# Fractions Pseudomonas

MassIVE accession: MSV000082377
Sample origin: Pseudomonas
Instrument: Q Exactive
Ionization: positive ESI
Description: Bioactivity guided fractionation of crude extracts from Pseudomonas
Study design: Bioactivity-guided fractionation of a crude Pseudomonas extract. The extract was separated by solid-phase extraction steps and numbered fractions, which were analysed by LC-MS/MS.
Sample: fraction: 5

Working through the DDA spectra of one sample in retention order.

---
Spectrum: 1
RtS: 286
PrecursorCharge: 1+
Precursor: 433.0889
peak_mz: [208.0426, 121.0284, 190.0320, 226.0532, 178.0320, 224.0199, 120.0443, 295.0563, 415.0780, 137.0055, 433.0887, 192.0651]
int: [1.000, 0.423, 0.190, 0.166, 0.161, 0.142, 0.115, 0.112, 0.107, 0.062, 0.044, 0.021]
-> C20H21N2O5S2+; most likely C20H20N2O5S2 as [M+H]+. No structure assigned. Likely class: Phenols. Confidence 0.95.
Fragment ions: 433.0887 C20H21N2O5S2+ (precursor) | 415.0780 C20H19N2O4S2+ | 295.0563 C13H15N2O2S2+ | 226.0532 C10H12NO3S+ | 224.0199 C10H10NOS2+ | 208.0426 C10H10NO2S+ | 190.0320 C10H8NOS+ | 178.0320 C9H8NOS+ | 137.0055 C7H5OS+ | 121.0284 C7H5O2+ | 120.0443 C7H6NO+

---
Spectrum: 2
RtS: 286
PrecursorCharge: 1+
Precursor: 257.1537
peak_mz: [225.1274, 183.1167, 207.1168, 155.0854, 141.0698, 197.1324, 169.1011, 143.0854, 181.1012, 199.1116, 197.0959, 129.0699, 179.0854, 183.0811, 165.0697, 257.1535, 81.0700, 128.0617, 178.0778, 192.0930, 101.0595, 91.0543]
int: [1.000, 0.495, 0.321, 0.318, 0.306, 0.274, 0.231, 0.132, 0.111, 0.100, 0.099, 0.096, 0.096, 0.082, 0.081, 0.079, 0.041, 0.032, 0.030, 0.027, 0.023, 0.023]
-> The ion is C17H21O2+. Confidence 0.99.
Fragment ions: 257.1535 C17H21O2+ (precursor) | 225.1274 C16H17O+ | 207.1168 C16H15+ | 199.1116 C14H15O+ | 197.1324 C15H17+ | 197.0959 C14H13O+ | 183.1167 C14H15+ | 183.0811 C13H11O+ | 181.1012 C14H13+ | 179.0854 C14H11+ | 169.1011 C13H13+ | 155.0854 C12H11+ | 143.0854 C11H11+ | 141.0698 C11H9+ | 129.0699 C10H9+ | 81.0700 C6H9+

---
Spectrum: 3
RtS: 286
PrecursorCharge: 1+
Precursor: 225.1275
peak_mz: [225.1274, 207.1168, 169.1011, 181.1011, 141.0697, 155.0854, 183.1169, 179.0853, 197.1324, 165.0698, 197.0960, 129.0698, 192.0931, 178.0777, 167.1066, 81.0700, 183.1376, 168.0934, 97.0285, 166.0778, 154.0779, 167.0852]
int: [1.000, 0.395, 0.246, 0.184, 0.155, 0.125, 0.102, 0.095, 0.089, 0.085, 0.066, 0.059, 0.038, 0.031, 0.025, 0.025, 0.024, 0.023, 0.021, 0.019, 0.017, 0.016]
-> The ion is C16H17O+. Confidence 0.99.
Fragment ions: 225.1274 C16H17O+ (precursor) | 207.1168 C16H15+ | 197.1324 C15H17+ | 197.0960 C14H13O+ | 183.1169 C14H15+ | 181.1011 C14H13+ | 179.0853 C14H11+ | 169.1011 C13H13+ | 167.0852 C13H11+ | 165.0698 C13H9+ | 155.0854 C12H11+ | 141.0697 C11H9+ | 129.0698 C10H9+ | 81.0700 C6H9+

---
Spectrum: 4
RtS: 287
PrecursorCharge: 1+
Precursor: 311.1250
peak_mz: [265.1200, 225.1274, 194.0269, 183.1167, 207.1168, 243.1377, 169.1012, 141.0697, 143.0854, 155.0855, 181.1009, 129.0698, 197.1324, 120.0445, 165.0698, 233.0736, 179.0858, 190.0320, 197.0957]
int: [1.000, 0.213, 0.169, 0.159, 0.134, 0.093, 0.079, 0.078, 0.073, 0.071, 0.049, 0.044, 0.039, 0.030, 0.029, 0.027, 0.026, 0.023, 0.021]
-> The ion is C17H20NaO4+. Another ion of the same compound would help confirm this. Confidence 0.92.
Fragment ions: 265.1200 C16H18NaO2+ | 243.1377 C16H19O2+ | 225.1274 C16H17O+ | 207.1168 C16H15+ | 183.1167 C14H15+ | 181.1009 C14H13+ | 169.1012 C13H13+ | 155.0855 C12H11+ | 143.0854 C11H11+ | 141.0697 C11H9+ | 129.0698 C10H9+

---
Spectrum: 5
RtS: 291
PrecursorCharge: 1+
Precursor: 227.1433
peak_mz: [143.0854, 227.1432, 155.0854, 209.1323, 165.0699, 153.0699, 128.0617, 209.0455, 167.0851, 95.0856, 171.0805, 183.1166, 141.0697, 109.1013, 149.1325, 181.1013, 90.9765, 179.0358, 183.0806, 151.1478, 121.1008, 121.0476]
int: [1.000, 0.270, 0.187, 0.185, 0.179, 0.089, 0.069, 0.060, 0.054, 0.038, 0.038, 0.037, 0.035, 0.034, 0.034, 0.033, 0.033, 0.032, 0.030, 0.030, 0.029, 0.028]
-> The ion is C16H19O+. Confidence 1.00.
Fragment ions: 227.1432 C16H19O+ (precursor) | 209.1323 C16H17+ | 167.0851 C13H11+ | 165.0699 C13H9+ | 155.0854 C12H11+ | 153.0699 C12H9+ | 143.0854 C11H11+

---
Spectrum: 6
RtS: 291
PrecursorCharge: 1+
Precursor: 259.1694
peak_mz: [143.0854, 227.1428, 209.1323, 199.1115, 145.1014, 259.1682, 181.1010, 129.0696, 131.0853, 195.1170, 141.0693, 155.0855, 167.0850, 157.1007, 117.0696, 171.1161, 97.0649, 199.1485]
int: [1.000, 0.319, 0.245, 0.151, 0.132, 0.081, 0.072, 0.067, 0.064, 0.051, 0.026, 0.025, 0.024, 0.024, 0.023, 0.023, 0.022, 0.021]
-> The ion is C17H23O2+. Confidence 1.00.
Fragment ions: 259.1682 C17H23O2+ (precursor) | 227.1428 C16H19O+ | 209.1323 C16H17+ | 199.1115 C14H15O+ | 195.1170 C15H15+ | 181.1010 C14H13+ | 145.1014 C11H13+ | 143.0854 C11H11+ | 131.0853 C10H11+ | 129.0696 C10H9+

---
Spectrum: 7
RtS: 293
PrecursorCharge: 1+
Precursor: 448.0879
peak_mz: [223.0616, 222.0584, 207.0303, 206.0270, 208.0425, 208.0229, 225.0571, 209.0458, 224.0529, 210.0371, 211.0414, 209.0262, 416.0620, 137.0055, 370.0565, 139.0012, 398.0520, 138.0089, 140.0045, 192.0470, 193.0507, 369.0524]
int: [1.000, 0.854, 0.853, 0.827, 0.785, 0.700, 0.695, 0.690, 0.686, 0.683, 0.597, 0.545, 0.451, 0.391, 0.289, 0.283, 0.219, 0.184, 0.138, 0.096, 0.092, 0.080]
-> C21H22NO6S2+; most likely C21H21NO6S2 as [M+H]+. No structure assigned. Confidence 0.94.
Fragment ions: 416.0620 C20H18NO5S2+ | 398.0520 C20H16NO4S2+ | 370.0565 C19H16NO3S2+ | 224.0529 C14H10NS+ | 223.0616 C12H15S2+ | 222.0584 C11H12NO2S+ | 210.0371 C13H8NS+ | 209.0458 C11H13S2+ | 209.0262 C10H9O3S+ | 208.0425 C10H10NO2S+ | 208.0229 C9H6NO5+ | 207.0303 C11H11S2+ | 206.0270 C10H8NO2S+ | 192.0470 C10H10NOS+ | 137.0055 C7H5OS+

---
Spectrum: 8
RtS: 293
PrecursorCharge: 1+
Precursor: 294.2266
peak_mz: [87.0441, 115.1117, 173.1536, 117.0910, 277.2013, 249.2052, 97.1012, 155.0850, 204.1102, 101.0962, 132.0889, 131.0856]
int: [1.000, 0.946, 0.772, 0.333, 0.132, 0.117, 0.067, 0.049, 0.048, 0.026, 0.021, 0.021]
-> C14H32NO5+; most likely C14H28O5 as [M+NH4]+. No structure assigned. Confidence 0.98.
Fragment ions: 277.2013 C14H29O5+ | 249.2052 C13H29O4+ | 173.1536 C10H21O2+ | 117.0910 C6H13O2+ | 115.1117 C7H15O+ | 97.1012 C7H13+ | 87.0441 C4H7O2+
Structure candidates for C14H28O5 [M+NH4]+, most likely first: 2-[2-(2-butoxypropoxy)propoxy]propyl formate, CCCCOC(C)COC(C)COC(C)COC=O: 9% | CCCCOCC(C)OCC(C)OCC(C)OC=O (in silico): 7% | CCCCOCCCOCCCOCCCOC=O (in silico): 3% | 2-[2-(2-butan-2-yloxypropoxy)propoxy]propyl formate, CCC(C)OC(C)COC(C)COC(C)COC=O: 3% | none of these: 78%
